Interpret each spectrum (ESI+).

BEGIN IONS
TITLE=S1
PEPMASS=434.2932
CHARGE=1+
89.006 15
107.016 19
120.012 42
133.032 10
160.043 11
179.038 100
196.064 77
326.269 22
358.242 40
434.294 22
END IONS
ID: Ion C22H44NO5S+, likely [M+H]+ of C22H43NO5S; structure open. Likely class: Carboxylic acids and derivatives. Observed at 12.7 min.
Chance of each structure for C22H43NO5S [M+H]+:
- CCCCCCCCCCCCCCCC(=O)NC(CSCC(O)CO)C(=O)O 50%
- CCCCCCCCCCCCCCCC(=O)NC(CSC(CO)CO)C(=O)O 9%
- other 41%

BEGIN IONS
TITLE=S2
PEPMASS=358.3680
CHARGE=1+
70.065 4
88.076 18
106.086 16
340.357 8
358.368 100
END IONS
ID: Ion formula C22H48NO2+; adduct and structure open. Observed at 13.4 min.

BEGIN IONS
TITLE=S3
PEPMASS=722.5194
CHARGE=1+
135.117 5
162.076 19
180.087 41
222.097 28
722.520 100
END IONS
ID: Ion formula C41H72NO9+; adduct and structure open. Likely class: Prenol lipids. Observed at 13.4 min.

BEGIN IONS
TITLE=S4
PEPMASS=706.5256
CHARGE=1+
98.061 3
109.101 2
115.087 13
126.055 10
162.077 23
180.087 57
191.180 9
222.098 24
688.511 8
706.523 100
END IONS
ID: Ion C41H72NO8+, likely [M+H]+ of C41H71NO8; structure open. Likely class: Prenol lipids. Observed at 14.4 min.
Chance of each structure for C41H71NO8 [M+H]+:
- Bacteriohop-6-enetetrol carbapseudopentose ether, CC(CCC(O)C(O)C(O)COC1C(N)C(O)C(O)C1(O)CO)C1CCC2(C)C1CCC1(C)C2CCC2C3(C)CCCC(C)(C)C3C=CC21C 30%
- CC(CCC(=O)C(O)C(O)COC1OC(CO)C(O)C(O)C1N)C1CCC2(C)C1CCC1(C)C2CCC2C3(C)CCCC(C)(C)C3CCC21C 5%
- other 65%

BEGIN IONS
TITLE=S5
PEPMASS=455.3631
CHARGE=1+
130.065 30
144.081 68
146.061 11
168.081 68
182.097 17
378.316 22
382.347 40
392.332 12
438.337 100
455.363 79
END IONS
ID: Main product ions: 438.337 C29H44NO2+, 382.347 C27H44N+, 168.081 C12H10N+, 144.081 C10H10N+. Ion C29H47N2O2+, likely [M+H]+ of C29H46N2O2; structure open. Observed at 14.5 min.
Chance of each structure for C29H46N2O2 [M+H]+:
- CCCCCCCCCCCCCCCCCC1NC(C(=O)O)Cc2c1[nH]c1ccccc21 (in silico) 20%
- other 80%

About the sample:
Organism or sample type: Burkholderia cenocepacia
Instrument: impact II
Time: 48 h
Strain: K56-2
Dose: 30 uM
Medium: SCFM2
Extract: ethyl acetate liquid-liquid
Dataset: Burkholderia trimethoprim SCFM2vsLB
